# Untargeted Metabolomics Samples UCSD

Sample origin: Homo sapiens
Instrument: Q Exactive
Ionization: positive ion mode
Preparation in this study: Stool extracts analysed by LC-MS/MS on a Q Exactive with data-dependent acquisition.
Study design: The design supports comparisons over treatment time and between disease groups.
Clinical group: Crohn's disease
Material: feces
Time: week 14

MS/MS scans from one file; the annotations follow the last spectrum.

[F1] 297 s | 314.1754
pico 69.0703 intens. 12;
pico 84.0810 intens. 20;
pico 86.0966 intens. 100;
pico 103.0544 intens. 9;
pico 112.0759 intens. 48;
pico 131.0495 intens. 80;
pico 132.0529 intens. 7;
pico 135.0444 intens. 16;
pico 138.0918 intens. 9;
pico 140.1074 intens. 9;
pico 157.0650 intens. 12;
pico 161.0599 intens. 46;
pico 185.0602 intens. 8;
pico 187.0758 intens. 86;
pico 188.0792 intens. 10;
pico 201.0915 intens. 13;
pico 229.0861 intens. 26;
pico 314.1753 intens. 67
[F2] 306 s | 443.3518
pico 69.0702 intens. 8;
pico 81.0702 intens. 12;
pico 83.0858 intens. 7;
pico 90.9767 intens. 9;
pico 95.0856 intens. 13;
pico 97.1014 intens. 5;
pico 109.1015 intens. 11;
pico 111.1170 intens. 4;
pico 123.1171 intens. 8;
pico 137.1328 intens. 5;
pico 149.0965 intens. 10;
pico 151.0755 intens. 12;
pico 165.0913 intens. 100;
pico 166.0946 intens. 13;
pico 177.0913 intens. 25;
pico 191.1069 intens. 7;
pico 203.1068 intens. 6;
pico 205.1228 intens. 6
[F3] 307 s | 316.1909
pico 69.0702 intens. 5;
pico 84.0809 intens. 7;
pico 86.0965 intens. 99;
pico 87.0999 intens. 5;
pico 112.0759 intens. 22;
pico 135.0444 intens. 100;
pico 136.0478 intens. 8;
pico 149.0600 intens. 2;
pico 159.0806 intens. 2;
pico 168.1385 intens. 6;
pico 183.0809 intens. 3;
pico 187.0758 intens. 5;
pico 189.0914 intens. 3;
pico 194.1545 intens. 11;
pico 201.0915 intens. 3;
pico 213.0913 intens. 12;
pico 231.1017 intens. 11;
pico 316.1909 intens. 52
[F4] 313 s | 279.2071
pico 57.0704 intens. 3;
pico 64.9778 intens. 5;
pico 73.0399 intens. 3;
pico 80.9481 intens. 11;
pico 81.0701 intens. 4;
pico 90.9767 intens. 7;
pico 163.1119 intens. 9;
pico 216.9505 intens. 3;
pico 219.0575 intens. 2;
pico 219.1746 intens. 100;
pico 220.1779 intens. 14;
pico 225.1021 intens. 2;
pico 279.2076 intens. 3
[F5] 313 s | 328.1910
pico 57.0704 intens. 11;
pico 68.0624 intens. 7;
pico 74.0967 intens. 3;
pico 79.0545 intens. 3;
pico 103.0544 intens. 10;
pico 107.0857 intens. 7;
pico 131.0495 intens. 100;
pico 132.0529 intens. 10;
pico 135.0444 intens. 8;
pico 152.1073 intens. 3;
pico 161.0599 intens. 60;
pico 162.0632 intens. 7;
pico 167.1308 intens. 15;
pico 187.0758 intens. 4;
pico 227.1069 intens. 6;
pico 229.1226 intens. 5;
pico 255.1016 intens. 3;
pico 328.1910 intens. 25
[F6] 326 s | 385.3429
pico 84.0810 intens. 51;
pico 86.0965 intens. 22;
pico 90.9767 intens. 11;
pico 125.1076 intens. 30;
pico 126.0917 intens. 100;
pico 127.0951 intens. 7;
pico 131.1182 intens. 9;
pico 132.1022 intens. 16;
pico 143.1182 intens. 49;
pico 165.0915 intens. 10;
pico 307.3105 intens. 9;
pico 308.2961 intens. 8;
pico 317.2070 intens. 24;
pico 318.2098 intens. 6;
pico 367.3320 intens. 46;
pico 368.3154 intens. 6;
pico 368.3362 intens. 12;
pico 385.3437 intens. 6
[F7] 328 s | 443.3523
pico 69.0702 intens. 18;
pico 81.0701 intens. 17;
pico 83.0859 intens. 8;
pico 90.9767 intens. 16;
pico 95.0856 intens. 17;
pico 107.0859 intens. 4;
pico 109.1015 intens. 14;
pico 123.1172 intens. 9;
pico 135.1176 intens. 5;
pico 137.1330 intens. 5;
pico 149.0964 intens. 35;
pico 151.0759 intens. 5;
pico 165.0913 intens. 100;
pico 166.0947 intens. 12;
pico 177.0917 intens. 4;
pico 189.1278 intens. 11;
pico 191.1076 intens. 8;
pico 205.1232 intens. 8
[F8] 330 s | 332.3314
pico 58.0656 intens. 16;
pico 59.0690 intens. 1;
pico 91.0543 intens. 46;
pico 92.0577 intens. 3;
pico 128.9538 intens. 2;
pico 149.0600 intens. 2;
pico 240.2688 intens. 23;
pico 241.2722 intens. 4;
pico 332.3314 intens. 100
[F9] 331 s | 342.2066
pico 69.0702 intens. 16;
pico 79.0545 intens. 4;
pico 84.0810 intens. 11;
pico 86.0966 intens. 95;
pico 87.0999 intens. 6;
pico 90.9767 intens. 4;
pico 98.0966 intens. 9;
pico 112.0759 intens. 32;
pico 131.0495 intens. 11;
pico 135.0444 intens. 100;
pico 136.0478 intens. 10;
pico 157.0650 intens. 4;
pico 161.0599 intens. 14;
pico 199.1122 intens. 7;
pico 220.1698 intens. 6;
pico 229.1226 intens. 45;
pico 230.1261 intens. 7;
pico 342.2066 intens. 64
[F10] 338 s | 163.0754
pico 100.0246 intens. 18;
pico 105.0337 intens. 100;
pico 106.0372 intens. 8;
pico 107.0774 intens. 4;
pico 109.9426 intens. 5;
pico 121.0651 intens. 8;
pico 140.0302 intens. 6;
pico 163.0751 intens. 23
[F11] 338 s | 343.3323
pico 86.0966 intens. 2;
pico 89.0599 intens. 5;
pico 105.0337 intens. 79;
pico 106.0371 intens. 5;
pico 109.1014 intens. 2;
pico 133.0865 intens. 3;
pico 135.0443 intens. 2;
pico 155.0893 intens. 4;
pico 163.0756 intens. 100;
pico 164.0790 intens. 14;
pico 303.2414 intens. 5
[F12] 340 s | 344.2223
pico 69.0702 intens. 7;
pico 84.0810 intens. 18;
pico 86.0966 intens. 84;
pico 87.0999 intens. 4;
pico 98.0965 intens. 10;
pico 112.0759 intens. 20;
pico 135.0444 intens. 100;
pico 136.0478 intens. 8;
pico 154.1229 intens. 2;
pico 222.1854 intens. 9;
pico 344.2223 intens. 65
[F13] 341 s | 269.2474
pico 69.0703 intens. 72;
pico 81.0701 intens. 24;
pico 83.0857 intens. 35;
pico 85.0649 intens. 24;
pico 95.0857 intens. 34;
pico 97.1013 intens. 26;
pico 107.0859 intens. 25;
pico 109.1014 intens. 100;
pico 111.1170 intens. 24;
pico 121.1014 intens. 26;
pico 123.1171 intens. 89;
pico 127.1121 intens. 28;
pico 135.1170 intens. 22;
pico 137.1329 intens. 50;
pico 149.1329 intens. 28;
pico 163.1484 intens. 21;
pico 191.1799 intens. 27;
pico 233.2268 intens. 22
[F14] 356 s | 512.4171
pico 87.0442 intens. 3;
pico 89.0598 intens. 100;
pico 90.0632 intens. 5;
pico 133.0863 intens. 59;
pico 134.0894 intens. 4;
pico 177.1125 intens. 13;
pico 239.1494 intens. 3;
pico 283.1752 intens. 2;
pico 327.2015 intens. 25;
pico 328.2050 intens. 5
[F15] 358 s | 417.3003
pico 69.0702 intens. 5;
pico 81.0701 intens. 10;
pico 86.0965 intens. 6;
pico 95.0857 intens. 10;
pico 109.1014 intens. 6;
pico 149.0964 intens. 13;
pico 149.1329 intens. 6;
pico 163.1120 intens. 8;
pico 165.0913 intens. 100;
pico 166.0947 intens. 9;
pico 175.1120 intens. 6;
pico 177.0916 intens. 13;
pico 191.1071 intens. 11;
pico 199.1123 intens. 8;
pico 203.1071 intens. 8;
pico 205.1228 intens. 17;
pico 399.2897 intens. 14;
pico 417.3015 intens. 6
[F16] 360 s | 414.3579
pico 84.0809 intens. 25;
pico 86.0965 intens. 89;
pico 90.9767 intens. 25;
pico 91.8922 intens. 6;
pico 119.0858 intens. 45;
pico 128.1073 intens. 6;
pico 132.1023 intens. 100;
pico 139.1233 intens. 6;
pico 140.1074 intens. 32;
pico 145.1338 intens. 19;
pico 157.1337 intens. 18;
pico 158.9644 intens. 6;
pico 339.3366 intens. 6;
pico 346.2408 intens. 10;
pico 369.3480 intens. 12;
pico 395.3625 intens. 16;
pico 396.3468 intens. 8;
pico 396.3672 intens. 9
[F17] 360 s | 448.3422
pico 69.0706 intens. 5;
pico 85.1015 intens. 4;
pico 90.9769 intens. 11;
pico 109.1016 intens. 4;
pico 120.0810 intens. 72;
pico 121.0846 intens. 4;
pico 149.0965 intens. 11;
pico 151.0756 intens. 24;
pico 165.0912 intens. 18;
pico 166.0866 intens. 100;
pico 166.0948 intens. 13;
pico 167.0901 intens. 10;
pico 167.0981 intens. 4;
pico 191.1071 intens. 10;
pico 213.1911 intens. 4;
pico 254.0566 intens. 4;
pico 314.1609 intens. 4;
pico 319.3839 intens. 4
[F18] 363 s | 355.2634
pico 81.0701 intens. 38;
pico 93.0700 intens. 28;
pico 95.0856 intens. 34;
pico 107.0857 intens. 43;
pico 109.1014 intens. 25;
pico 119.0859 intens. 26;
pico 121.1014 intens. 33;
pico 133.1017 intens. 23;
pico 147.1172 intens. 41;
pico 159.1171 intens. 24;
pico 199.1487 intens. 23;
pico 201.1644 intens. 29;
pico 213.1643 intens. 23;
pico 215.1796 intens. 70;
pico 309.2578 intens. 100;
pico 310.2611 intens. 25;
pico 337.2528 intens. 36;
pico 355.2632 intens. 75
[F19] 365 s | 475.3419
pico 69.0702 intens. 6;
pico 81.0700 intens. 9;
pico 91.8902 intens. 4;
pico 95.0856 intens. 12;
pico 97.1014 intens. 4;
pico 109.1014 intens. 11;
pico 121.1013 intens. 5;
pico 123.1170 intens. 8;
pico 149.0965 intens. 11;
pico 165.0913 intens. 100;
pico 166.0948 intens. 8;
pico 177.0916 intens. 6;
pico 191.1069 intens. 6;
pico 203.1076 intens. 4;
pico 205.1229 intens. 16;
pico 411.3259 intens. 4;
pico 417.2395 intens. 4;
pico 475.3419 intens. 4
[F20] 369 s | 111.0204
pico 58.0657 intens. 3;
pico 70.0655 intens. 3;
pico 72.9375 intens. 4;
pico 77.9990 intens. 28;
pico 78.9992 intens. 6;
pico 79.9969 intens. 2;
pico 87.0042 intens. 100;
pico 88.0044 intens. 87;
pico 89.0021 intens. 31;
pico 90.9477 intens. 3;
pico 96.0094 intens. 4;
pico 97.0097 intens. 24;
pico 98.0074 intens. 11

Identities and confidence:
F1 (314.1754): Ion formula C19H24NO3+; adduct and structure open.
Fragment ions: m/z 69.0703 C5H9+; m/z 84.0810 C5H10N+; m/z 86.0966 C5H12N+; m/z 103.0544 C8H7+; m/z 112.0759 C6H10NO+; m/z 131.0495 C9H7O+; m/z 135.0444 C8H7O2+; m/z 138.0918 C8H12NO+; m/z 140.1074 C8H14NO+; m/z 157.0650 C11H9O+; m/z 161.0599 C10H9O2+; m/z 185.0602 C12H9O2+; m/z 187.0758 C12H11O2+; m/z 201.0915 C13H13O2+; m/z 229.0861 C14H13O3+ (loss of C5H11N); m/z 314.1753 C19H24NO3+ (precursor)
F2 (443.3518): Ion formula C29H47O3+; adduct and structure open.
Fragment ions: m/z 69.0702 C5H9+; m/z 81.0702 C6H9+; m/z 83.0858 C6H11+; m/z 95.0856 C7H11+; m/z 97.1014 C7H13+; m/z 109.1015 C8H13+; m/z 111.1170 C8H15+; m/z 123.1171 C9H15+; m/z 137.1328 C10H17+; m/z 149.0965 C10H13O+; m/z 151.0755 C9H11O2+; m/z 165.0913 C10H13O2+; m/z 177.0913 C11H13O2+; m/z 191.1069 C12H15O2+; m/z 203.1068 C13H15O2+; m/z 205.1228 C13H17O2+
F3 (316.1909): Level 3: C19H25NO3 | [M+H]+ | piperettine or isomer | C(=CCCCCC(=O)N1CCCCC1)c1ccc2c(c1)OCO2.
Fragment ions: m/z 84.0809 C5H10N+; m/z 86.0965 C5H12N+; m/z 112.0759 C6H10NO+; m/z 135.0444 C8H7O2+; m/z 187.0758 C12H11O2+; m/z 189.0914 C12H13O2+; m/z 194.1545 C12H20NO+; m/z 213.0913 C14H13O2+; m/z 231.1017 C14H15O3+ (loss of C5H11N); m/z 316.1909 C19H26NO3+ (precursor)
F4 (279.2071): Likely formula C16H26N2O2 ([M+H]+, ion C16H27N2O2+).
Fragment ions: m/z 163.1119 C11H15O+; m/z 219.1746 C15H23O+ (loss of CH4N2O); m/z 279.2076 C16H27N2O2+ (precursor)
Chance of each structure for C16H26N2O2 [M+H]+: (3,5-ditert-butyl-4-hydroxyphenyl)methylurea, CC(C)(C)c1cc(CNC(N)=O)cc(C(C)(C)C)c1O 0.30; CN(Cc1cc(C(C)(C)C)c(O)c(C(C)(C)C)c1)N=O (in silico) 0.09; something else 0.61
F5 (328.1910): Ion formula C20H26NO3+; adduct and structure open.
Fragment ions: m/z 57.0704 C4H9+; m/z 103.0544 C8H7+; m/z 107.0857 C8H11+; m/z 131.0495 C9H7O+; m/z 135.0444 C8H7O2+; m/z 161.0599 C10H9O2+; m/z 227.1069 C15H15O2+; m/z 229.1226 C15H17O2+ (loss of C5H9NO); m/z 328.1910 C20H26NO3+ (precursor)
F6 (385.3429): Likely formula C22H44N2O3 ([M+H]+, ion C22H45N2O3+).
Fragment ions: m/z 84.0810 C5H10N+; m/z 86.0965 C5H12N+; m/z 125.1076 C7H13N2+; m/z 126.0917 C7H12NO+; m/z 131.1182 C6H15N2O+; m/z 132.1022 C6H14NO2+; m/z 143.1182 C7H15N2O+; m/z 165.0915 C10H13O2+; m/z 307.3105 C20H39N2+ (loss of C2H6O3); m/z 308.2961 C20H38NO+ (loss of C2H7NO2); m/z 367.3320 C22H43N2O2+ (loss of H2O); m/z 368.3154 C22H42NO3+ (loss of NH3); m/z 385.3437 C22H45N2O3+ (precursor)
F7 (443.3523): Ion formula C29H47O3+; adduct and structure open.
Fragment ions: m/z 69.0702 C5H9+; m/z 81.0701 C6H9+; m/z 83.0859 C6H11+; m/z 95.0856 C7H11+; m/z 107.0859 C8H11+; m/z 109.1015 C8H13+; m/z 123.1172 C9H15+; m/z 135.1176 C10H15+; m/z 137.1330 C10H17+; m/z 149.0964 C10H13O+; m/z 151.0759 C9H11O2+; m/z 165.0913 C10H13O2+; m/z 177.0917 C11H13O2+; m/z 189.1278 C13H17O+; m/z 191.1076 C12H15O2+; m/z 205.1232 C13H17O2+
F8 (332.3314): Benzyl-dimethyl-tetradecylammonium, CCCCCCCCCCCCCC[N+](C)(C)Cc1ccccc1 or a close isomer (C23H42N, [M]+). Class: Benzene and substituted derivatives.
Fragment ions: m/z 58.0656 C3H8N+; m/z 91.0543 C7H7+; m/z 240.2688 C16H34N+ (loss of C7H8); m/z 332.3314 C23H42N+ (precursor)
Chance of each structure for C23H42N [M]+: Benzyl-dimethyl-tetradecylammonium, CCCCCCCCCCCCCC[N+](C)(C)Cc1ccccc1 0.97; something else 0.03
F9 (342.2066): Pipernonaline, C21H27NO3, [M+H]+, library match (level 2). SMILES C(=CC(=O)N1CCCCC1)CCCCC=Cc1ccc2c(c1)OCO2.
Fragment ions: m/z 69.0702 C5H9+; m/z 79.0545 C6H7+; m/z 84.0810 C5H10N+ tetrahydropyridinium (piperidine type); m/z 86.0966 C5H12N+; m/z 98.0966 C6H12N+; m/z 112.0759 C6H10NO+; m/z 131.0495 C9H7O+; m/z 135.0444 C8H7O2+; m/z 157.0650 C11H9O+; m/z 161.0599 C10H9O2+; m/z 199.1122 C14H15O+; m/z 220.1698 C14H22NO+; m/z 229.1226 C15H17O2+; m/z 342.2066 C21H28NO3+ (precursor)
F10 (163.0754): Ion formula C10H11O2+; adduct and structure open.
Fragment ions: m/z 105.0337 C7H5O+ (loss of C3H6O); m/z 121.0651 C8H9O+ (loss of C2H2O); m/z 163.0751 C10H11O2+ (precursor)
Chance of each structure for C10H10O2 [M+H]+: Benzoylacetone, CC(=O)CC(=O)c1ccccc1 0.41; Allyl benzoate, C=CCOC(=O)c1ccccc1 0.10; something else 0.49
F11 (343.3323): No confident match or formula.
F12 (344.2223): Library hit: Piperolein B; C21H29NO3; [M+H]+; O=C(CCCCCCC=Cc1ccc2c(c1)OCO2)N1CCCCC1.
Fragment ions: m/z 69.0702 C5H9+; m/z 84.0810 C5H10N+ tetrahydropyridinium (piperidine type); m/z 86.0966 C5H12N+; m/z 98.0965 C6H12N+; m/z 112.0759 C6H10NO+; m/z 135.0444 C8H7O2+; m/z 154.1229 C9H16NO+; m/z 222.1854 C14H24NO+; m/z 344.2223 C21H30NO3+ (precursor)
F13 (269.2474): Likely formula C17H32O2 ([M+H]+, ion C17H33O2+).
Fragment ions: m/z 69.0703 C5H9+; m/z 81.0701 C6H9+; m/z 83.0857 C6H11+; m/z 85.0649 C5H9O+; m/z 95.0857 C7H11+; m/z 97.1013 C7H13+; m/z 107.0859 C8H11+; m/z 109.1014 C8H13+; m/z 111.1170 C8H15+; m/z 121.1014 C9H13+; m/z 123.1171 C9H15+; m/z 127.1121 C8H15O+; m/z 135.1170 C10H15+; m/z 137.1329 C10H17+; m/z 191.1799 C14H23+ (loss of C3H10O2); m/z 233.2268 C17H29+ (loss of 2 H2O)
Chance of each structure for C17H32O2 [M+H]+: CC(O)CC1C(C)(O)CCC2C(C)(C)CCCC21C 0.16; something else 0.84
F14 (512.4171): Likely formula C26H54O8 ([M+NH4]+, ion C26H58NO8+).
Fragment ions: m/z 89.0598 C4H9O2+; m/z 133.0863 C6H13O3+; m/z 177.1125 C8H17O4+; m/z 327.2015 C14H31O8+
Chance of each structure for C26H54O8 [M+NH4]+: Dodecylheptaglycol, CCCCCCCCCCCCOCCOCCOCCOCCOCCOCCOCCO 0.30; CCCCCCCCCCC(C)OCCOCCOCCOCCOCCOCCOCCO (in silico) 0.05; something else 0.65
F15 (417.3003): Ion formula C26H41O4+; adduct and structure open. Class: Prenol lipids.
Fragment ions: m/z 69.0702 C5H9+; m/z 81.0701 C6H9+; m/z 95.0857 C7H11+; m/z 109.1014 C8H13+; m/z 149.0964 C10H13O+; m/z 149.1329 C11H17+; m/z 163.1120 C11H15O+; m/z 165.0913 C10H13O2+; m/z 175.1120 C12H15O+; m/z 177.0916 C11H13O2+; m/z 191.1071 C12H15O2+; m/z 199.1123 C14H15O+; m/z 203.1071 C13H15O2+; m/z 205.1228 C13H17O2+; m/z 399.2897 C26H39O3+ (loss of H2O); m/z 417.3015 C26H41O4+ (precursor)
F16 (414.3579): Ion formula C24H48NO4+; adduct and structure open.
Fragment ions: m/z 84.0809 C5H10N+; m/z 86.0965 C5H12N+; m/z 119.0858 C9H11+; m/z 128.1073 C7H14NO+; m/z 132.1023 C6H14NO2+; m/z 140.1074 C8H14NO+; m/z 396.3468 C24H46NO3+ (loss of H2O)
F17 (448.3422): Ion formula C27H46NO4+; adduct and structure open.
Fragment ions: m/z 69.0706 C5H9+; m/z 85.1015 C6H13+; m/z 120.0810 C8H10N+; m/z 149.0965 C10H13O+; m/z 151.0756 C9H11O2+; m/z 165.0912 C10H13O2+; m/z 166.0866 C9H12NO2+; m/z 191.1071 C12H15O2+
F18 (355.2634): Ion formula C24H35O2+; adduct and structure open.
Fragment ions: m/z 81.0701 C6H9+; m/z 93.0700 C7H9+; m/z 95.0856 C7H11+; m/z 107.0857 C8H11+; m/z 109.1014 C8H13+; m/z 119.0859 C9H11+; m/z 121.1014 C9H13+; m/z 133.1017 C10H13+; m/z 147.1172 C11H15+; m/z 159.1171 C12H15+; m/z 199.1487 C15H19+; m/z 201.1644 C15H21+; m/z 213.1643 C16H21+; m/z 215.1796 C16H23+; m/z 309.2578 C23H33+ (loss of CH2O2); m/z 337.2528 C24H33O+ (loss of H2O); m/z 355.2632 C24H35O2+ (precursor)
F19 (475.3419): Ion formula C29H47O5+; adduct and structure open.
Fragment ions: m/z 69.0702 C5H9+; m/z 81.0700 C6H9+; m/z 95.0856 C7H11+; m/z 97.1014 C7H13+; m/z 109.1014 C8H13+; m/z 121.1013 C9H13+; m/z 123.1170 C9H15+; m/z 149.0965 C10H13O+; m/z 165.0913 C10H13O2+; m/z 177.0916 C11H13O2+; m/z 191.1069 C12H15O2+; m/z 205.1229 C13H17O2+; m/z 475.3419 C29H47O5+ (precursor)
F20 (111.0204): Unassigned.
